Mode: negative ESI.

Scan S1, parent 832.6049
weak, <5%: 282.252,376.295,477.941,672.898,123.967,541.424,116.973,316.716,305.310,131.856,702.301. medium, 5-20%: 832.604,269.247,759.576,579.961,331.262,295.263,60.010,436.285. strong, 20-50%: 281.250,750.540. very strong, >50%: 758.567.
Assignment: Fragments are those of a phosphatidylcholine. Mass fits PC 17:0_18:1, C43H84NO8P, as [M+CH3COO]-. Retention time: 10.8 min. Collision energy 20.
Peaks:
m/z 832.604 C45H87NO10P- precursor
m/z 758.567 C42H81NO8P- (C3H6O2 lost)
m/z 750.540 C43H77NO7P- (C2H10O3 lost)
m/z 436.285 C28H38NO3-
m/z 331.262 C22H35O2-
m/z 295.263 C19H35O2-
m/z 269.247 C17H33O2-

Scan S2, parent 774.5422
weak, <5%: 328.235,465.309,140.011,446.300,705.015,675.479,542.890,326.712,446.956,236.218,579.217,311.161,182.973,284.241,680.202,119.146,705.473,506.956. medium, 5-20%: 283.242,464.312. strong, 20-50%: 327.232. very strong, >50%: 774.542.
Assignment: The ion is C45H77NO7P-. Class: Glycerophospholipids. (p = 0.98). Retention time: 10.8 min. Collision energy 20.
Peaks:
m/z 774.542 C45H77NO7P- precursor
m/z 464.312 C23H47NO6P-
m/z 327.232 C22H31O2-
m/z 283.242 C21H31-
m/z 140.011 C2H7NO4P-

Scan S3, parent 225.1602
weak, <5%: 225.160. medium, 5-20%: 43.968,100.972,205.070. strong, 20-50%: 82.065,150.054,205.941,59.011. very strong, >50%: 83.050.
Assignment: Likely formula C12H22N2O2 ([M-H]-, ion C12H21N2O2-). (p = 0.95). Retention time: 10.9 min. Collision energy 20.
Peaks:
m/z 225.160 C12H21N2O2- precursor
m/z 83.050 C5H7O- (C7H14N2O lost)
m/z 82.065 C5H8N- (C7H13NO2 lost)

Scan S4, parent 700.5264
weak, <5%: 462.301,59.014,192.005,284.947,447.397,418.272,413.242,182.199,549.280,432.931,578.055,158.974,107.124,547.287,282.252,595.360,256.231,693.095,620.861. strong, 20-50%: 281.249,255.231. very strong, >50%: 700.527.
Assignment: Likely formula C39H76NO7P ([M-H]-, ion C39H75NO7P-). Class: Glycerophospholipids. (p = 0.93). Retention time: 11.0 min. Collision energy 20.
Peaks:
m/z 700.527 C39H75NO7P- precursor
m/z 447.397 C26H56O3P-
m/z 418.272 C21H41NO5P-
m/z 281.249 C18H33O2-
m/z 59.014 C2H3O2-

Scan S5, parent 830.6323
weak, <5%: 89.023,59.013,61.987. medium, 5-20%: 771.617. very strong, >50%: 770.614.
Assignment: Likely formula C44H85NO9 ([M+CH3COO]-, ion C46H88NO11-). (p = 0.98). Retention time: 11.1 min. Collision energy 20.
Peaks:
m/z 770.614 C44H84NO9- (C2H4O2 lost)

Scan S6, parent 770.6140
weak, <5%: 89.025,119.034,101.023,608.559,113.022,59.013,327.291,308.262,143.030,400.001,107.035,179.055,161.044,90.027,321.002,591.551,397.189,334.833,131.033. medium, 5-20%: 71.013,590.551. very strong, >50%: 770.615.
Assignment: Likely formula C44H85NO9 ([M-H]-, ion C44H84NO9-). (p = 0.92). Retention time: 11.1 min. Collision energy 20.
Peaks:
m/z 770.615 C44H84NO9- precursor
m/z 608.559 C38H74NO4- (C6H10O5 lost)
m/z 591.551 C42H71O- (C2H13NO8 lost)
m/z 590.551 C38H72NO3- (C6H12O6 lost)
m/z 327.291 C20H39O3-
m/z 179.055 C6H11O6-
m/z 161.044 C6H9O5-
m/z 119.034 C4H7O4-
m/z 107.035 C3H7O4-
m/z 101.023 C4H5O3-
m/z 89.025 C3H5O3-
m/z 71.013 C3H3O2-
m/z 59.013 C2H3O2-

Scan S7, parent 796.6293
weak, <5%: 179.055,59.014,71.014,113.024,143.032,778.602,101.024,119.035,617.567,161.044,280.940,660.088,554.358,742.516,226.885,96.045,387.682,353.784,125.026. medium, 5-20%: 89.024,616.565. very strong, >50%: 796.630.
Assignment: The ion is C46H86NO9-. (p = 0.96). Retention time: 11.2 min. Collision energy 20.
Peaks:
m/z 796.630 C46H86NO9- precursor
m/z 616.565 C40H74NO3- (C6H12O6 lost)
m/z 179.055 C6H11O6-
m/z 119.035 C4H7O4-
m/z 113.024 C5H5O3-
m/z 101.024 C4H5O3-
m/z 96.045 C5H6NO-
m/z 89.024 C3H5O3-
m/z 71.014 C3H3O2-
m/z 59.014 C2H3O2-

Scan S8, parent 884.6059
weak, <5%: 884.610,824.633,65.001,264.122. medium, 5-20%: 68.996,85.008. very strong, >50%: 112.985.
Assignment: [M+CF3COO]- of HexCer 38:1;O3, C44H85NO9. This ion alone may not settle the call. (p = 0.90). Retention time: 11.2 min. Collision energy 20.
Peaks:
m/z 884.610 C46H85F3NO11- precursor
m/z 112.985 C2F3O2-
m/z 68.996 CF3-

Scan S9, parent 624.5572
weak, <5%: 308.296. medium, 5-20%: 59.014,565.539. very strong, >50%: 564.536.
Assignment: Likely formula C36H71NO3 ([M+CH3COO]-, ion C38H74NO5-). Class: Sphingolipids. (p = 0.99). Retention time: 11.2 min. Collision energy 20.
Peaks:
m/z 564.536 C36H70NO3- (C2H4O2 lost)
m/z 59.014 C2H3O2-

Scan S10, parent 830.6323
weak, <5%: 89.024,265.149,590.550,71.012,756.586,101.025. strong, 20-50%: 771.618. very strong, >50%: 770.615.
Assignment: Likely formula C44H85NO9 ([M+CH3COO]-, ion C46H88NO11-). (p = 0.96). Retention time: 11.3 min. Collision energy 20.
Peaks:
m/z 770.615 C44H84NO9- (C2H4O2 lost)
m/z 89.024 C3H5O3-

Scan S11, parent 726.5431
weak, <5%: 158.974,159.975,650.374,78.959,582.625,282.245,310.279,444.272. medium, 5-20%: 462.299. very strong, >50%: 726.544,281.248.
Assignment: The ion is C41H77NO7P-. Class: Glycerophospholipids. (p = 1.00). Retention time: 11.3 min. Collision energy 20.
Peaks:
m/z 726.544 C41H77NO7P- precursor
m/z 462.299 C23H45NO6P-
m/z 281.248 C18H33O2-

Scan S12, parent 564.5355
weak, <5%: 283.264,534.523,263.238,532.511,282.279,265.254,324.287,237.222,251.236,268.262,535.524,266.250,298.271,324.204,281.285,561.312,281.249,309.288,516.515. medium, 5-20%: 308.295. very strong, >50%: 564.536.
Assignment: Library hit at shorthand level: Cer 36:1;O2 | C36H71NO3 | [M-H]-. Class: ceramide. Retention time: 11.3 min. Collision energy 20.
Peaks:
m/z 564.536 C36H70NO3- precursor
m/z 534.523 C35H68NO2- (CH2O lost)
m/z 532.511 C35H66NO2- (CH4O lost)
m/z 308.295 C20H38NO-
m/z 283.264 C18H35O2-
m/z 282.279 C18H36NO-
m/z 265.254 C18H33O-
m/z 263.238 C18H31O-
m/z 237.222 C16H29O-

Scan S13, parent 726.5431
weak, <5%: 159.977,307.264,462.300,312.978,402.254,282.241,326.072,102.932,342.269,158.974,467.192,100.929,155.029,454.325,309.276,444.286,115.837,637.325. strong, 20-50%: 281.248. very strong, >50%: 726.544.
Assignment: The ion is C41H77NO7P-. Class: Glycerophospholipids. (p = 0.99). Retention time: 11.3 min. Collision energy 20.
Peaks:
m/z 726.544 C41H77NO7P- precursor
m/z 307.264 C20H35O2-
m/z 281.248 C18H33O2-

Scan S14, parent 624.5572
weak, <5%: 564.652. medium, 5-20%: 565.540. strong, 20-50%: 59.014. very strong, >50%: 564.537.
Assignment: The ion is C38H74NO5-. Class: Sphingolipids. (p = 1.00). Retention time: 11.4 min. Collision energy 20.
Peaks:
m/z 564.537 C36H70NO3- (C2H4O2 lost)
m/z 59.014 C2H3O2-

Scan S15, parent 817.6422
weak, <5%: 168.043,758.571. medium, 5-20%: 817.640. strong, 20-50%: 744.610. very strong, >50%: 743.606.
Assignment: [M+CH3COO]- of SM 38:1;O2, C43H87N2O6P. (p = 0.98). Retention time: 11.4 min. Collision energy 20.
Peaks:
m/z 817.640 C45H90N2O8P- precursor
m/z 743.606 C42H84N2O6P- (C3H6O2 lost)

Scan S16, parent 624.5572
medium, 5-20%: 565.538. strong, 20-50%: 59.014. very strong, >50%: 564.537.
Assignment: The ion is C38H74NO5-. Class: Sphingolipids. (p = 1.00). Retention time: 11.4 min. Collision energy 20.
Peaks:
m/z 564.537 C36H70NO3- (C2H4O2 lost)
m/z 59.014 C2H3O2-

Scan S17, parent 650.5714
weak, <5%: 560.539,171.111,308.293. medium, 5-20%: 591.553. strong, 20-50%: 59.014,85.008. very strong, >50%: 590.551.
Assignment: The ion is C40H76NO5-. Class: Sphingolipids. (p = 1.00). Retention time: 11.5 min. Collision energy 20.
Peaks:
m/z 590.551 C38H72NO3- (C2H4O2 lost)
m/z 59.014 C2H3O2-

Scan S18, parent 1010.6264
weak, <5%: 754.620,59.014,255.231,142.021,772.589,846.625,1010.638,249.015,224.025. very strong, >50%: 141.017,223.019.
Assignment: Unknown. Retention time: 11.5 min. Collision energy 20.

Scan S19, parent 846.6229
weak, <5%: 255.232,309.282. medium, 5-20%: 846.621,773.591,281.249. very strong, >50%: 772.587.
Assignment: [M+CH3COO]- of PC 36:1, C44H86NO8P. (p = 1.00). Retention time: 11.5 min. Collision energy 20.
Peaks:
m/z 846.621 C46H89NO10P- precursor
m/z 772.587 C43H83NO8P- (C3H6O2 lost)
m/z 281.249 C18H33O2-

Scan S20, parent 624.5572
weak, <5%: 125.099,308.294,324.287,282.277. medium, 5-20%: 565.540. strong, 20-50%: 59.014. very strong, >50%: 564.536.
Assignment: The ion is C38H74NO5-. Class: Sphingolipids. (p = 1.00). Retention time: 11.5 min. Collision energy 20.
Peaks:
m/z 564.536 C36H70NO3- (C2H4O2 lost)
m/z 59.014 C2H3O2-

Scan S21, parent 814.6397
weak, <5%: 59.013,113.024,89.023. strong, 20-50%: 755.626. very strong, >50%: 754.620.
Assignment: Likely formula C44H85NO8 ([M+CH3COO]-, ion C46H88NO10-). (p = 0.99). Retention time: 11.5 min. Collision energy 20.
Peaks:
m/z 754.620 C44H84NO8- (C2H4O2 lost)

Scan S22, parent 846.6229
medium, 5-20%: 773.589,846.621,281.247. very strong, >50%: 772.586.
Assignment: [M+CH3COO]- of PC 36:1, C44H86NO8P. (p = 1.00). Retention time: 11.5 min. Collision energy 20.
Peaks:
m/z 846.621 C46H89NO10P- precursor
m/z 772.586 C43H83NO8P- (C3H6O2 lost)
m/z 281.247 C18H33O2-

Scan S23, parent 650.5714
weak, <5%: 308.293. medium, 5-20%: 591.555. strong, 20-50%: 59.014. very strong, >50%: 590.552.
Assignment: The ion is C40H76NO5-. Class: Sphingolipids. (p = 1.00). Retention time: 11.6 min. Collision energy 20.
Peaks:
m/z 590.552 C38H72NO3- (C2H4O2 lost)
m/z 59.014 C2H3O2-

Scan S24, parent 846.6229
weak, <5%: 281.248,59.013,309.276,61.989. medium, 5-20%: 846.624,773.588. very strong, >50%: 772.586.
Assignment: [M+CH3COO]- of PC 36:1, C44H86NO8P. (p = 1.00). Retention time: 11.6 min. Collision energy 20.
Peaks:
m/z 846.624 C46H89NO10P- precursor
m/z 772.586 C43H83NO8P- (C3H6O2 lost)
m/z 281.248 C18H33O2-

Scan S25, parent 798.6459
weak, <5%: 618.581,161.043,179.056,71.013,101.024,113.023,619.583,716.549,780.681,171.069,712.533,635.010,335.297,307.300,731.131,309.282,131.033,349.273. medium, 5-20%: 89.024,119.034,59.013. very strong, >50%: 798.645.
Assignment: The ion is C46H88NO9-. (p = 0.96). Retention time: 11.6 min. Collision energy 20.
Peaks:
m/z 798.645 C46H88NO9- precursor
m/z 712.533 C40H74NO9- (C6H14 lost)
m/z 618.581 C40H76NO3- (C6H12O6 lost)
m/z 349.273 C22H37O3-
m/z 307.300 C21H39O-
m/z 179.056 C6H11O6-
m/z 171.069 C11H9NO-•
m/z 119.034 C4H7O4-
m/z 101.024 C4H5O3-
m/z 89.024 C3H5O3-
m/z 71.013 C3H3O2-
m/z 59.013 C2H3O2-

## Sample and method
Species named by the depositors: Mesocricetus auratus
MS platform: Agilent 6545 QTOF
Sample metadata: chromatography: Reversed phase; Agilent InfinityLab Poroshell 120 EC-C18 (100 x 3mm,2.7um); material: Brain
Title: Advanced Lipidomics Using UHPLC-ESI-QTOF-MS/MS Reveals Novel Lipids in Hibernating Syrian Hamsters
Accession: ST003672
